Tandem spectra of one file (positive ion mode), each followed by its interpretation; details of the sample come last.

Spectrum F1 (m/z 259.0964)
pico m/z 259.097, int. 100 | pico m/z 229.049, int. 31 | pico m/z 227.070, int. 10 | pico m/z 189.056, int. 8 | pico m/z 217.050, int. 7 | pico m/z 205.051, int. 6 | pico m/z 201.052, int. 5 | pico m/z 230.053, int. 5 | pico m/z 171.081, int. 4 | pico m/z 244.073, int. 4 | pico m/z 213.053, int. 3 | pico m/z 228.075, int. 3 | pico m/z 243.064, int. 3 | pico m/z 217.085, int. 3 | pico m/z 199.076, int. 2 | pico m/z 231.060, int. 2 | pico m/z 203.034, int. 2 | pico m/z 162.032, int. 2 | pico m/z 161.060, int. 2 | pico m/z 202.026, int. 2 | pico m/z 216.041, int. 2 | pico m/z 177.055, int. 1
Ion formula C15H15O4+; adduct and structure open. Class: Coumarins and derivatives. It comes off at 8.1 min.
Peaks: 259.097 = precursor; 244.073 = C14H12O4+•; 243.064 = C14H11O4+ (CH4 lost); 229.049 = C13H9O4+ (C2H6 lost); 227.070 = C14H11O3+ (CH4O lost); 217.050 = C12H9O4+ (C3H6 lost); 205.051 = C11H9O4+ (C4H6 lost); 203.034 = C11H7O4+ (C4H8 lost); 199.076 = C13H11O2+ (C2H4O2 lost); 177.055 = C10H9O3+ (C5H6O lost); 171.081 = C12H11O+ (C3H4O3 lost); 161.060 = C10H9O2+ (C5H6O2 lost)

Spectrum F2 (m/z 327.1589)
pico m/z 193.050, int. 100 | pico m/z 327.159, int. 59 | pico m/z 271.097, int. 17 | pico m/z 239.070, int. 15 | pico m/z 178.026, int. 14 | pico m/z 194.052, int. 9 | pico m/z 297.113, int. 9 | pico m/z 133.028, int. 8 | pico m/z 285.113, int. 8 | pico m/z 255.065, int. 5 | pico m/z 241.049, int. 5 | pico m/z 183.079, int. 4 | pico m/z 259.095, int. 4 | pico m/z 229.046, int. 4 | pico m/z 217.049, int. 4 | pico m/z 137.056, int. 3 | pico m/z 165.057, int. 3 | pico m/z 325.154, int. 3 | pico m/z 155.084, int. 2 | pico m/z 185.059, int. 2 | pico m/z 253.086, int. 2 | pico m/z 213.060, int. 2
Ion formula C20H23O4+; adduct and structure open. Class: Coumarins and derivatives. It comes off at 7.6 min.
Peaks: 297.113 = C18H17O4+ (C2H6 lost); 285.113 = C17H17O4+ (C3H6 lost); 271.097 = C16H15O4+ (C4H8 lost); 255.065 = C15H11O4+ (C5H12 lost); 241.049 = C14H9O4+ (C6H14 lost); 239.070 = C15H11O3+ (C5H12O lost); 193.050 = C10H9O4+; 178.026 = C9H6O4+•; 133.028 = C8H5O2+

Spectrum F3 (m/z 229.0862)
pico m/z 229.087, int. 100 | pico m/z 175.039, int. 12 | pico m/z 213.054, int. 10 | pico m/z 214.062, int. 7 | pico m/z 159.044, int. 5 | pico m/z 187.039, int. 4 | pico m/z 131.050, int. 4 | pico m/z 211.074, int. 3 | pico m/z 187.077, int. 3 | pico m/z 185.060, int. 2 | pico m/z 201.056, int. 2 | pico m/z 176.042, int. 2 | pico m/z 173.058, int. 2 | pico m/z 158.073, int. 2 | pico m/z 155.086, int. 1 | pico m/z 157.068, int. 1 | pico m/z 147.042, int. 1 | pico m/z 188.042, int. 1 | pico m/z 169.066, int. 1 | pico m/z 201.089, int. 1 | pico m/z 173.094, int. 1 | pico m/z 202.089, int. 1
Ion formula C14H13O3+; adduct and structure open. It comes off at 9.2 min.
Peaks: 229.087 = precursor; 214.062 = C13H10O3+•; 213.054 = C13H9O3+ (CH4 lost); 211.074 = C14H11O2+ (H2O lost); 187.039 = C11H7O3+ (C3H6 lost); 185.060 = C12H9O2+ (C2H4O lost); 175.039 = C10H7O3+ (C4H6 lost); 159.044 = C10H7O2+ (C4H6O lost); 158.073 = C11H10O+•; 155.086 = C12H11+ (C2H2O3 lost); 131.050 = C9H7O+ (C5H6O2 lost)

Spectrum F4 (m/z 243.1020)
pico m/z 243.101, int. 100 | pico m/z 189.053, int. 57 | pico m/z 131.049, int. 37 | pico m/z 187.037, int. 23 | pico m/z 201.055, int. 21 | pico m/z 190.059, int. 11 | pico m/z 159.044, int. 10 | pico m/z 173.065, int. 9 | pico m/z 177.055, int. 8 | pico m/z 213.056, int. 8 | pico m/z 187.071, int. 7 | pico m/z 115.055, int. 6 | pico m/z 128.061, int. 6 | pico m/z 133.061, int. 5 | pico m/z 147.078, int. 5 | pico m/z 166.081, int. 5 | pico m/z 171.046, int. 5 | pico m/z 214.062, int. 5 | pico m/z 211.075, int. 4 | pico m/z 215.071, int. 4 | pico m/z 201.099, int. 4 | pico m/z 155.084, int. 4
Ion formula C15H15O3+; adduct and structure open. Class: Coumarins and derivatives. It comes off at 9.4 min.
Peaks: 243.101 = precursor; 215.071 = C13H11O3+ (C2H4 lost); 213.056 = C13H9O3+ (C2H6 lost); 211.075 = C14H11O2+ (CH4O lost); 201.055 = C12H9O3+ (C3H6 lost); 189.053 = C11H9O3+ (C4H6 lost); 177.055 = C10H9O3+ (C5H6 lost); 159.044 = C10H7O2+ (C5H8O lost); 131.049 = C9H7O+; 128.061 = C10H8+•; 115.055 = C9H7+

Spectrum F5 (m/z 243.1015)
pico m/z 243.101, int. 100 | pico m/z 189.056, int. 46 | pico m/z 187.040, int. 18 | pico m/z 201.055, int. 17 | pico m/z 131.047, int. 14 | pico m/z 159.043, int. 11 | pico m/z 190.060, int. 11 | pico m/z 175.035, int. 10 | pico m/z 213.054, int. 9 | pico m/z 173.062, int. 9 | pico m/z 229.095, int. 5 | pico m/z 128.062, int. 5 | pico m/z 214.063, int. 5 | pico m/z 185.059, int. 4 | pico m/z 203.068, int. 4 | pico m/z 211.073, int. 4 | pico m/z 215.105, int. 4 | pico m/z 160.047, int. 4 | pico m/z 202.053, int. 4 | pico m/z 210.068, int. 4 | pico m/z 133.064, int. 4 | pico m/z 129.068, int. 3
Ion formula C15H15O3+; adduct and structure open. Class: Coumarins and derivatives. It comes off at 8.1 min.
Peaks: 243.101 = precursor; 215.105 = C14H15O2+ (CO lost); 214.063 = C13H10O3+•; 213.054 = C13H9O3+ (C2H6 lost); 201.055 = C12H9O3+ (C3H6 lost); 189.056 = C11H9O3+ (C4H6 lost); 187.040 = C11H7O3+ (C4H8 lost); 185.059 = C12H9O2+ (C3H6O lost); 133.064 = C9H9O+; 128.062 = C10H8+•

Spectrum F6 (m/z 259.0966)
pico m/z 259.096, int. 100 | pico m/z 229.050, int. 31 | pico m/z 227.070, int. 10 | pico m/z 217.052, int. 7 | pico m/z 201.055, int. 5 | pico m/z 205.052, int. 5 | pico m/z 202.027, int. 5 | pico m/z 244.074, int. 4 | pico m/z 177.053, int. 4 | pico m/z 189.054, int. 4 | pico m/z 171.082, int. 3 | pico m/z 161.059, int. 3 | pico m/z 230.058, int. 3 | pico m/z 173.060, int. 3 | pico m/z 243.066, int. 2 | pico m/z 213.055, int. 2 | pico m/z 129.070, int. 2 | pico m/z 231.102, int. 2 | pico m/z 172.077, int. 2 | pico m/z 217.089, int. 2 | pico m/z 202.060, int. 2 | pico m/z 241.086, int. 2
Ion formula C15H15O4+; adduct and structure open. Class: Coumarins and derivatives. It comes off at 8.6 min.
Peaks: 259.096 = precursor; 244.074 = C14H12O4+•; 243.066 = C14H11O4+ (CH4 lost); 241.086 = C15H13O3+ (H2O lost); 231.102 = C14H15O3+ (CO lost); 229.050 = C13H9O4+ (C2H6 lost); 227.070 = C14H11O3+ (CH4O lost); 213.055 = C13H9O3+ (C2H6O lost); 202.027 = C11H6O4+•; 201.055 = C12H9O3+ (C3H6O lost); 189.054 = C11H9O3+ (C4H6O lost); 173.060 = C11H9O2+ (C4H6O2 lost); 161.059 = C10H9O2+ (C5H6O2 lost); 129.070 = C10H9+

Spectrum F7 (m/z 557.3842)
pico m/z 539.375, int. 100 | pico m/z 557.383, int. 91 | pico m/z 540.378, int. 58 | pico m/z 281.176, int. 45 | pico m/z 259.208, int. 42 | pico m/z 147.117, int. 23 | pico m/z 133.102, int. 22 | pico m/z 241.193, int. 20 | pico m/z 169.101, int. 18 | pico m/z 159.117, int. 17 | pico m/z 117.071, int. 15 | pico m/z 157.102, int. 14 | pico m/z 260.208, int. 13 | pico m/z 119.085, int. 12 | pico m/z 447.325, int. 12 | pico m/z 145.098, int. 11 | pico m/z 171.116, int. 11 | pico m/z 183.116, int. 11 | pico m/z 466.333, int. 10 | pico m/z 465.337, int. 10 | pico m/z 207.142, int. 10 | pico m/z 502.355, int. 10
Ion formula C34H53O6+; adduct and structure open. It comes off at 9.0 min.
Peaks: 557.383 = precursor; 540.378 = C34H52O5+•; 539.375 = C34H51O5+ (H2O lost); 465.337 = C31H45O3+ (C3H8O3 lost); 447.325 = C31H43O2+; 281.176 = C16H25O4+; 171.116 = C13H15+; 169.101 = C13H13+; 159.117 = C12H15+; 147.117 = C11H15+; 119.085 = C9H11+

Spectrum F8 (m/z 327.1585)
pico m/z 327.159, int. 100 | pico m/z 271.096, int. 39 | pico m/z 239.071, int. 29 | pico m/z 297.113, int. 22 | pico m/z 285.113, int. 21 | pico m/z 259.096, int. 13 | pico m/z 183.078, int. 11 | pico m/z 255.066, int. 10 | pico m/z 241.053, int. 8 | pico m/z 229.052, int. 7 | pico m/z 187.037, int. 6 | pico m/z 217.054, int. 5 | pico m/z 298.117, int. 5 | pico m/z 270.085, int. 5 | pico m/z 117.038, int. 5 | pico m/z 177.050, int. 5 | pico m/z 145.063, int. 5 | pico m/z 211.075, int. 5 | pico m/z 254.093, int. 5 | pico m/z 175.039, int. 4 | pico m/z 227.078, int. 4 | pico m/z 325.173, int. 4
Ion C20H23O4+, likely [M+H]+ of C20H22O4; structure open. It comes off at 8.1 min.
Peaks: 327.159 = precursor; 297.113 = C18H17O4+ (C2H6 lost); 285.113 = C17H17O4+ (C3H6 lost); 271.096 = C16H15O4+ (C4H8 lost); 259.096 = C15H15O4+ (C5H8 lost); 255.066 = C15H11O4+ (C5H12 lost); 254.093 = C16H14O3+•; 239.071 = C15H11O3+ (C5H12O lost); 211.075 = C14H11O2+; 175.039 = C10H7O3+
Ranked candidates for C20H22O4 [M+H]+: Dentatin, C=CC(C)(C)c1c2c(c(OC)c3ccc(=O)oc13)C=CC(C)(C)O2: 0.29; C=CC(C)(C)c1c(OC)c2c(c3ccc(=O)oc13)OC(C)(C)C=C2: 0.17; none of these: 0.54

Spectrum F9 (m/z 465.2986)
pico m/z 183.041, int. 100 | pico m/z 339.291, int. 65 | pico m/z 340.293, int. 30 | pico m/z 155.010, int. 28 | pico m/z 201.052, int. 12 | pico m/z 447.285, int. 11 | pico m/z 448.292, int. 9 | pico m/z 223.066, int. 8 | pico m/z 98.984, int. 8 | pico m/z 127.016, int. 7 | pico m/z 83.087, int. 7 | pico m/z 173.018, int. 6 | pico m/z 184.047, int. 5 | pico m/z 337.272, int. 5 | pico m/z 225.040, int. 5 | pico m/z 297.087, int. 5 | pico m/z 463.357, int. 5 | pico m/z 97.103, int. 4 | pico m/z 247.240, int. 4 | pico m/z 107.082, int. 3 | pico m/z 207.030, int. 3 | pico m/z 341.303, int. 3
Ion C23H46O7P+, likely [M+H]+ of C23H45O7P; structure open. Class: Glycerophospholipids. It comes off at 9.0 min.
Peaks: 447.285 = C23H44O6P+ (H2O lost); 339.291 = C21H39O3+; 337.272 = C21H37O3+; 201.052 = C5H14O6P+; 183.041 = C5H12O5P+; 155.010 = C3H8O5P+; 127.016 = C2H8O4P+; 98.984 = H4O4P+
Ranked candidates for C23H45O7P [M+H]+: CCCCCCCCC=CCCCCCCCC(=O)OCC(O)COP(=O)(O)OCC: 0.50; CCCCCCCCC=CCCCCCCCC(=O)OCC(O)COP(=O)(OC)OC: 0.18; none of these: 0.32

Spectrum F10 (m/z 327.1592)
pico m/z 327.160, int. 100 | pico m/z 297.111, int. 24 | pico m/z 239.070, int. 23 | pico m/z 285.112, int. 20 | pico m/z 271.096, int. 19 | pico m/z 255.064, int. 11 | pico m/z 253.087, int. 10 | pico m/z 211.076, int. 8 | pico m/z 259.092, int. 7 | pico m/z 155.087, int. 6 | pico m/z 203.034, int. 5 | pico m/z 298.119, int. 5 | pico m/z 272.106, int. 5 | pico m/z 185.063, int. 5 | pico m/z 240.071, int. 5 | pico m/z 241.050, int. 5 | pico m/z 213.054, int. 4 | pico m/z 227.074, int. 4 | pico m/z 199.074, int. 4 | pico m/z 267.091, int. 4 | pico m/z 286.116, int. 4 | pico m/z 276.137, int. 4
Ion C20H23O4+, likely [M+H]+ of C20H22O4; structure open. It comes off at 8.7 min.
Peaks: 327.160 = precursor; 298.119 = C18H18O4+•; 297.111 = C18H17O4+ (C2H6 lost); 285.112 = C17H17O4+ (C3H6 lost); 271.096 = C16H15O4+ (C4H8 lost); 255.064 = C15H11O4+ (C5H12 lost); 253.087 = C16H13O3+ (C4H10O lost); 241.050 = C14H9O4+ (C6H14 lost); 239.070 = C15H11O3+ (C5H12O lost); 213.054 = C13H9O3+; 211.076 = C14H11O2+; 203.034 = C11H7O4+
Ranked candidates for C20H22O4 [M+H]+: Dentatin, C=CC(C)(C)c1c2c(c(OC)c3ccc(=O)oc13)C=CC(C)(C)O2: 0.29; C=CC(C)(C)c1c(OC)c2c(c3ccc(=O)oc13)OC(C)(C)C=C2: 0.17; none of these: 0.54

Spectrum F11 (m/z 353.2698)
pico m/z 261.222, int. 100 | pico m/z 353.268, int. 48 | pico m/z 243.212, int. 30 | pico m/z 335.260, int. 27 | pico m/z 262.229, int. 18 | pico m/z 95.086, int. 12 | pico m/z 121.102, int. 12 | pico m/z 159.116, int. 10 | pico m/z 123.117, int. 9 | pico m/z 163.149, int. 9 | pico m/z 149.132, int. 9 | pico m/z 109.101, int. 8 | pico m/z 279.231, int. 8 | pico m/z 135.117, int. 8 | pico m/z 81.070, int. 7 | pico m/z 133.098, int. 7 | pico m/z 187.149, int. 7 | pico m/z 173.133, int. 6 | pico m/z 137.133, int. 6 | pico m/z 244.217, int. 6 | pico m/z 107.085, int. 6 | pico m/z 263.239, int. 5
Ion C21H37O4+, likely [M+H]+ of C21H36O4; structure open. Class: Fatty Acyls. It comes off at 8.0 min.
Peaks: 353.268 = precursor; 335.260 = C21H35O3+ (H2O lost); 279.231 = C18H31O2+ (C3H6O2 lost); 262.229 = C18H30O+•; 261.222 = C18H29O+ (C3H8O3 lost); 173.133 = C13H17+; 159.116 = C12H15+; 149.132 = C11H17+; 137.133 = C10H17+; 135.117 = C10H15+; 123.117 = C9H15+; 121.102 = C9H13+; 109.101 = C8H13+; 107.085 = C8H11+; 95.086 = C7H11+; 81.070 = C6H9+

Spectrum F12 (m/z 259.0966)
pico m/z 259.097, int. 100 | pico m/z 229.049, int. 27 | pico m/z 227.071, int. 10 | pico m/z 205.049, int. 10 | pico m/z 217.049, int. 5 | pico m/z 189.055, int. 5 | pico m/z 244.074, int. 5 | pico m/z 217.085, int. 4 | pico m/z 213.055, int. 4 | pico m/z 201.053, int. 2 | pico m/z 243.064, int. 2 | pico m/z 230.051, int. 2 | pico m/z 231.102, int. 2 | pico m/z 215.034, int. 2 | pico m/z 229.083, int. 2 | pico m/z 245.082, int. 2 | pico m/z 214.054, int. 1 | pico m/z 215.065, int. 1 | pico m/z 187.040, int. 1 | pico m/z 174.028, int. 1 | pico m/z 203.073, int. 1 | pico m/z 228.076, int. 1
Ion formula C15H15O4+; adduct and structure open. It comes off at 9.2 min.
Peaks: 259.097 = precursor; 245.082 = C14H13O4+ (CH2 lost); 244.074 = C14H12O4+•; 231.102 = C14H15O3+ (CO lost); 229.049 = C13H9O4+ (C2H6 lost); 227.071 = C14H11O3+ (CH4O lost); 217.085 = C13H13O3+ (C2H2O lost); 217.049 = C12H9O4+ (C3H6 lost); 215.034 = C12H7O4+ (C3H8 lost); 213.055 = C13H9O3+ (C2H6O lost); 205.049 = C11H9O4+ (C4H6 lost); 189.055 = C11H9O3+ (C4H6O lost); 187.040 = C11H7O3+ (C4H8O lost)

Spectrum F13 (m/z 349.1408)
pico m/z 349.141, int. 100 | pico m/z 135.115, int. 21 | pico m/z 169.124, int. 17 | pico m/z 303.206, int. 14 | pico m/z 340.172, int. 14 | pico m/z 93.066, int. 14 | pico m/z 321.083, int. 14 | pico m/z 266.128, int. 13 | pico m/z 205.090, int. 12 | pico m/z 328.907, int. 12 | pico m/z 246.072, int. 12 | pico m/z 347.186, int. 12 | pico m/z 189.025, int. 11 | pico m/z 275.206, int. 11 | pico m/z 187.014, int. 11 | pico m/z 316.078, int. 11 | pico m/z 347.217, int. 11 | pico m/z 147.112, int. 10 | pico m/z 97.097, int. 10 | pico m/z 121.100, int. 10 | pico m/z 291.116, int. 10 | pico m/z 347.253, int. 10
Unknown. It comes off at 8.9 min.

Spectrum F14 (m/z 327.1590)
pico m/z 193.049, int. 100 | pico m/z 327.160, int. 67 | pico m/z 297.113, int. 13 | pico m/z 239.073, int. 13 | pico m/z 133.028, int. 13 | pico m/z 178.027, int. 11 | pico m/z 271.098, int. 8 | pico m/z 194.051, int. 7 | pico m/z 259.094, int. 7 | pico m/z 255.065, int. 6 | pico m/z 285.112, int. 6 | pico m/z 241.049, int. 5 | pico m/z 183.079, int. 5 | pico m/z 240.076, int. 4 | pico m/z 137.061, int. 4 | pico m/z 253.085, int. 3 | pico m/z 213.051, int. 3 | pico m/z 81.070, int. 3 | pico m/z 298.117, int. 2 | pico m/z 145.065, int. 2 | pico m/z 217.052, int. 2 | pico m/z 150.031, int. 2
Ion formula C20H23O4+; adduct and structure open. Class: Coumarins and derivatives. It comes off at 7.6 min.
Peaks: 327.160 = precursor; 297.113 = C18H17O4+ (C2H6 lost); 285.112 = C17H17O4+ (C3H6 lost); 271.098 = C16H15O4+ (C4H8 lost); 255.065 = C15H11O4+ (C5H12 lost); 241.049 = C14H9O4+ (C6H14 lost); 193.049 = C10H9O4+; 178.027 = C9H6O4+•; 133.028 = C8H5O2+

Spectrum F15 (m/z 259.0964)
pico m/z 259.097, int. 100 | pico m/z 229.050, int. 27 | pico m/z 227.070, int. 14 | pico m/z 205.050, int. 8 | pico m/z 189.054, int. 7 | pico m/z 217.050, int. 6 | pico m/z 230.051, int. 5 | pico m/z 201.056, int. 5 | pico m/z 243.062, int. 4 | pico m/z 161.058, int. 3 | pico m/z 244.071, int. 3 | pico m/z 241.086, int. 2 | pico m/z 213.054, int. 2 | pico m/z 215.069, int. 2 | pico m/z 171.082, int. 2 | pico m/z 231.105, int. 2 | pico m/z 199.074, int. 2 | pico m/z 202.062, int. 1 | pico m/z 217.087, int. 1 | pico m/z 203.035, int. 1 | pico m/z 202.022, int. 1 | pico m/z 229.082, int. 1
Ion formula C15H15O4+; adduct and structure open. Class: Coumarins and derivatives. It comes off at 8.6 min.
Peaks: 259.097 = precursor; 241.086 = C15H13O3+ (H2O lost); 229.050 = C13H9O4+ (C2H6 lost); 227.070 = C14H11O3+ (CH4O lost); 217.087 = C13H13O3+ (C2H2O lost); 217.050 = C12H9O4+ (C3H6 lost); 215.069 = C13H11O3+ (C2H4O lost); 213.054 = C13H9O3+ (C2H6O lost); 205.050 = C11H9O4+ (C4H6 lost); 203.035 = C11H7O4+ (C4H8 lost); 189.054 = C11H9O3+ (C4H6O lost)

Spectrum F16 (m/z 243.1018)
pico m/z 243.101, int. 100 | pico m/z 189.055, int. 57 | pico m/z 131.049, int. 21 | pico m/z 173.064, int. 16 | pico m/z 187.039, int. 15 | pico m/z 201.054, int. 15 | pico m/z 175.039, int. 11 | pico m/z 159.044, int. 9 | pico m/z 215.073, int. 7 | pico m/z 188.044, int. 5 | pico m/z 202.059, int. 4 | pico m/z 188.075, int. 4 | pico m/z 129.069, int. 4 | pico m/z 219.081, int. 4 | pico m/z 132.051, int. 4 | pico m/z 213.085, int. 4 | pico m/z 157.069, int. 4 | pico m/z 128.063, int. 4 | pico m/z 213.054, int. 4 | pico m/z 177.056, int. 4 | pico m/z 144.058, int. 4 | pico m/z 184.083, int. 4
Ion formula C15H15O3+; adduct and structure open. It comes off at 8.1 min.
Peaks: 243.101 = precursor; 213.054 = C13H9O3+ (C2H6 lost); 201.054 = C12H9O3+ (C3H6 lost); 189.055 = C11H9O3+ (C4H6 lost); 187.039 = C11H7O3+ (C4H8 lost); 175.039 = C10H7O3+ (C5H8 lost); 159.044 = C10H7O2+ (C5H8O lost); 131.049 = C9H7O+; 129.069 = C10H9+

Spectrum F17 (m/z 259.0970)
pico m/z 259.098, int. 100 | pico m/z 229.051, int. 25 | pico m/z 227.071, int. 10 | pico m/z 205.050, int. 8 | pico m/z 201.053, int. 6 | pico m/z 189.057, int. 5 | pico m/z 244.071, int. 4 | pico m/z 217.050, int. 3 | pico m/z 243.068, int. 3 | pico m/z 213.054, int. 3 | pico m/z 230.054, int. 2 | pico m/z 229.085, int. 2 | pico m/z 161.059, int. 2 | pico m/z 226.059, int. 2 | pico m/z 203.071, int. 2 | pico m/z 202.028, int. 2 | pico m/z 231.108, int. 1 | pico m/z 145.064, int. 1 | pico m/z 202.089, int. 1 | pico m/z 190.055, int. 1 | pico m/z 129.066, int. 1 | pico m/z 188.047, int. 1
Ion formula C15H15O4+; adduct and structure open. Class: Coumarins and derivatives. It comes off at 8.0 min.
Peaks: 259.098 = precursor; 229.085 = C14H13O3+ (CH2O lost); 229.051 = C13H9O4+ (C2H6 lost); 227.071 = C14H11O3+ (CH4O lost); 217.050 = C12H9O4+ (C3H6 lost); 213.054 = C13H9O3+ (C2H6O lost); 205.050 = C11H9O4+ (C4H6 lost); 203.071 = C12H11O3+ (C3H4O lost); 201.053 = C12H9O3+ (C3H6O lost); 161.059 = C10H9O2+ (C5H6O2 lost); 145.064 = C10H9O+

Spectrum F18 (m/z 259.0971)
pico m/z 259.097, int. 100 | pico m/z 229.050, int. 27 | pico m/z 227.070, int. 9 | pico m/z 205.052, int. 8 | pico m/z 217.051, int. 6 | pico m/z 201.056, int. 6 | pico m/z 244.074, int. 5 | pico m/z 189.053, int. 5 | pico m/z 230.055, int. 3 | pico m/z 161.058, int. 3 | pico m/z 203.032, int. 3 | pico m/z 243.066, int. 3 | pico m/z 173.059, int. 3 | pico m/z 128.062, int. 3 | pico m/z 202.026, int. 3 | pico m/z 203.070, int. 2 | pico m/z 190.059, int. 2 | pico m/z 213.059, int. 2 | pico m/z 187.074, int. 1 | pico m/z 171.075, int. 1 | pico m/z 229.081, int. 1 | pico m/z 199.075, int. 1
Ion C15H15O4+, likely [M+H]+ of C15H14O4; structure open. Class: Coumarins and derivatives. It comes off at 7.5 min.
Peaks: 259.097 = precursor; 244.074 = C14H12O4+•; 243.066 = C14H11O4+ (CH4 lost); 229.050 = C13H9O4+ (C2H6 lost); 227.070 = C14H11O3+ (CH4O lost); 217.051 = C12H9O4+ (C3H6 lost); 203.070 = C12H11O3+ (C3H4O lost); 199.075 = C13H11O2+ (C2H4O2 lost); 173.059 = C11H9O2+ (C4H6O2 lost)
Ranked candidates for C15H14O4 [M+H]+: Xanthoxyletin, COc1c2c(cc3oc(=O)ccc13)OC(C)(C)C=C2: 0.24; 5-Methoxyseselin, COc1cc2c(c3oc(=O)ccc13)C=CC(C)(C)O2: 0.07; none of these: 0.69

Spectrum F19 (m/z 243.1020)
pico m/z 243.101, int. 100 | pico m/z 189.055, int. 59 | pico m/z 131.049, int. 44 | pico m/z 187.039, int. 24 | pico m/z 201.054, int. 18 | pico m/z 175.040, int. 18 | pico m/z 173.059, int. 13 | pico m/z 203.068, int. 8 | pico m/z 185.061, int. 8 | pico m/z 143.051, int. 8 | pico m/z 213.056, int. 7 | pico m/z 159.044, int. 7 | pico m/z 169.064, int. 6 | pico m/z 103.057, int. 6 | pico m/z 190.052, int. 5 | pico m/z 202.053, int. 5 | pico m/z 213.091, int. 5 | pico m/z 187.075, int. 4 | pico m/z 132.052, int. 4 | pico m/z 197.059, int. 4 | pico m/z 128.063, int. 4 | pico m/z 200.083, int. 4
Ion formula C15H15O3+; adduct and structure open. It comes off at 8.1 min.
Peaks: 243.101 = precursor; 213.091 = C14H13O2+ (CH2O lost); 201.054 = C12H9O3+ (C3H6 lost); 197.059 = C13H9O2+ (C2H6O lost); 189.055 = C11H9O3+ (C4H6 lost); 187.075 = C12H11O2+ (C3H4O lost); 187.039 = C11H7O3+ (C4H8 lost); 185.061 = C12H9O2+ (C3H6O lost); 173.059 = C11H9O2+ (C4H6O lost); 159.044 = C10H7O2+ (C5H8O lost); 131.049 = C9H7O+

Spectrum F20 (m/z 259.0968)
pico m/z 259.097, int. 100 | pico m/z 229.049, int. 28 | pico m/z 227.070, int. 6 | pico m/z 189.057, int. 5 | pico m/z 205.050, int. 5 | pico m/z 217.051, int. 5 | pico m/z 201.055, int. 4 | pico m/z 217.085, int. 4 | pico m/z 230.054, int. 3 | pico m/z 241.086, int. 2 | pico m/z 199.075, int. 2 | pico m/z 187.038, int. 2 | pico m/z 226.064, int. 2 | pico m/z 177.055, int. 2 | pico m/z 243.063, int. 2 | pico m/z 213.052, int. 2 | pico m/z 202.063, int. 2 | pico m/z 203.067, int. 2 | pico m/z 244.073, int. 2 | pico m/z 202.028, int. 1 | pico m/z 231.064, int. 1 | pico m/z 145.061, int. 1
Ion formula C15H15O4+; adduct and structure open. It comes off at 7.5 min.
Peaks: 259.097 = precursor; 241.086 = C15H13O3+ (H2O lost); 231.064 = C13H11O4+ (C2H4 lost); 229.049 = C13H9O4+ (C2H6 lost); 227.070 = C14H11O3+ (CH4O lost); 217.085 = C13H13O3+ (C2H2O lost); 205.050 = C11H9O4+ (C4H6 lost); 201.055 = C12H9O3+ (C3H6O lost); 199.075 = C13H11O2+ (C2H4O2 lost); 187.038 = C11H7O3+ (C4H8O lost); 177.055 = C10H9O3+ (C5H6O lost)

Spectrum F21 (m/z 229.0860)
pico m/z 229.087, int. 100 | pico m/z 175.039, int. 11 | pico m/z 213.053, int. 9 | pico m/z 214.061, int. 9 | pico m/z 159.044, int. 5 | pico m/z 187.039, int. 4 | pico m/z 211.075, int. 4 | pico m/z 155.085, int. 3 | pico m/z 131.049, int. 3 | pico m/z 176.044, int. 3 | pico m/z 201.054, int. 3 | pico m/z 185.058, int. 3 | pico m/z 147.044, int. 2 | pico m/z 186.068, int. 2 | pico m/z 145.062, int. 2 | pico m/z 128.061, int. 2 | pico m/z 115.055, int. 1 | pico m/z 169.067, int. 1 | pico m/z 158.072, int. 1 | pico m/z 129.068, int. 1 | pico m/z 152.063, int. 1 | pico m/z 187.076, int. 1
Ion formula C14H13O3+; adduct and structure open. It comes off at 9.2 min.
Peaks: 229.087 = precursor; 214.061 = C13H10O3+•; 213.053 = C13H9O3+ (CH4 lost); 211.075 = C14H11O2+ (H2O lost); 201.054 = C12H9O3+ (C2H4 lost); 187.076 = C12H11O2+ (C2H2O lost); 187.039 = C11H7O3+ (C3H6 lost); 186.068 = C12H10O2+•; 175.039 = C10H7O3+ (C4H6 lost); 159.044 = C10H7O2+ (C4H6O lost); 155.085 = C12H11+ (C2H2O3 lost); 152.063 = C12H8+•; 147.044 = C9H7O2+ (C5H6O lost); 131.049 = C9H7O+ (C5H6O2 lost); 115.055 = C9H7+

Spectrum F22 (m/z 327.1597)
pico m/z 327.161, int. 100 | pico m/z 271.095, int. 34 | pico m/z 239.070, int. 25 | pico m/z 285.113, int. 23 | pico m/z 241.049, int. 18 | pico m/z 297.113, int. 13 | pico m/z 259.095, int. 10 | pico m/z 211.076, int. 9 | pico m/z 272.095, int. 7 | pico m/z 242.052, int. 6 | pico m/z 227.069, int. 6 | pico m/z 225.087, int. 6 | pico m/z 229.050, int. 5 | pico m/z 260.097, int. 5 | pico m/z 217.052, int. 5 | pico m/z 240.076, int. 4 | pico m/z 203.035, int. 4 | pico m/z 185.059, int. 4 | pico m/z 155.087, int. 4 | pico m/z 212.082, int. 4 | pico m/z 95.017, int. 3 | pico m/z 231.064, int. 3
Ion C20H23O4+, likely [M+H]+ of C20H22O4; structure open. It comes off at 8.8 min.
Peaks: 327.161 = precursor; 297.113 = C18H17O4+ (C2H6 lost); 285.113 = C17H17O4+ (C3H6 lost); 271.095 = C16H15O4+ (C4H8 lost); 259.095 = C15H15O4+ (C5H8 lost); 241.049 = C14H9O4+ (C6H14 lost); 239.070 = C15H11O3+ (C5H12O lost); 231.064 = C13H11O4+ (C7H12 lost); 229.050 = C13H9O4+ (C7H14 lost); 211.076 = C14H11O2+; 185.059 = C12H9O2+
Ranked candidates for C20H22O4 [M+H]+: Dentatin, C=CC(C)(C)c1c2c(c(OC)c3ccc(=O)oc13)C=CC(C)(C)O2: 0.29; C=CC(C)(C)c1c(OC)c2c(c3ccc(=O)oc13)OC(C)(C)C=C2: 0.17; none of these: 0.54

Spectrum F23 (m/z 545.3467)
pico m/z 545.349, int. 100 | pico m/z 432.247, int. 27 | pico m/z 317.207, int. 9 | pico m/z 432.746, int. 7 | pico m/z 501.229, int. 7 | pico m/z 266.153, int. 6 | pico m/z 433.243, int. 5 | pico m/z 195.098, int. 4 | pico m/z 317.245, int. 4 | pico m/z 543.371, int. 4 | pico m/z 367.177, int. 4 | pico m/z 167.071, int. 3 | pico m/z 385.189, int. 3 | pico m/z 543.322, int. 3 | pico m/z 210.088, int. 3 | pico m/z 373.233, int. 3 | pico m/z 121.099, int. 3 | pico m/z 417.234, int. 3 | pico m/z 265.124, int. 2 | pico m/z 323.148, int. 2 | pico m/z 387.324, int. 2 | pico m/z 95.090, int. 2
Unknown. It comes off at 8.2 min.

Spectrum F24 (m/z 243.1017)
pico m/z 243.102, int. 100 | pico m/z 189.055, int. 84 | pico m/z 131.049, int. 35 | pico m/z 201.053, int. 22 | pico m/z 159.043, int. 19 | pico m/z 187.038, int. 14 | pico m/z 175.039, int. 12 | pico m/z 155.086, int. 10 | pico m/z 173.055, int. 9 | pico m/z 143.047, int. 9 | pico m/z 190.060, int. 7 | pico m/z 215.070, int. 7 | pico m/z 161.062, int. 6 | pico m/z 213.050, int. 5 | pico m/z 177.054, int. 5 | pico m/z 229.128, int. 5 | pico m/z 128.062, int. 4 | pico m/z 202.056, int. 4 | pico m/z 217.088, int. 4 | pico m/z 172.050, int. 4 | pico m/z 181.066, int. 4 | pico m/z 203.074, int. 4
Ion formula C15H15O3+; adduct and structure open. It comes off at 9.3 min.
Peaks: 243.102 = precursor; 215.070 = C13H11O3+ (C2H4 lost); 189.055 = C11H9O3+ (C4H6 lost); 187.038 = C11H7O3+ (C4H8 lost); 181.066 = C13H9O+ (C2H6O2 lost); 177.054 = C10H9O3+ (C5H6 lost); 175.039 = C10H7O3+ (C5H8 lost); 159.043 = C10H7O2+ (C5H8O lost); 155.086 = C12H11+ (C3H4O3 lost); 131.049 = C9H7O+

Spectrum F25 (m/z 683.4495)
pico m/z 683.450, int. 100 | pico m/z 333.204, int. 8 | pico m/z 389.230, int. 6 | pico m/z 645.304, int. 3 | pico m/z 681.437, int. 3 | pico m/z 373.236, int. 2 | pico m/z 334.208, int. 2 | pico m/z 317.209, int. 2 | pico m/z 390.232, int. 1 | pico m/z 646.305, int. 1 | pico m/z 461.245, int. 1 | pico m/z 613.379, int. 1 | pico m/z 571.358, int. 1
Ion C39H64NaO8+, likely [M+Na]+ of C39H64O8; structure open. Class: Fatty Acyls. It comes off at 9.4 min.
Peaks: 683.450 = precursor; 571.358 = C32H52NaO7+

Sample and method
Sample origin: Citrus sinensis
MS platform: maXis 4G
Preparation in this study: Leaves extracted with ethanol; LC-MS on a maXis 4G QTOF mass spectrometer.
Extract: ethanol
Material: leaf
Method: maXis 4G LC-MS
Data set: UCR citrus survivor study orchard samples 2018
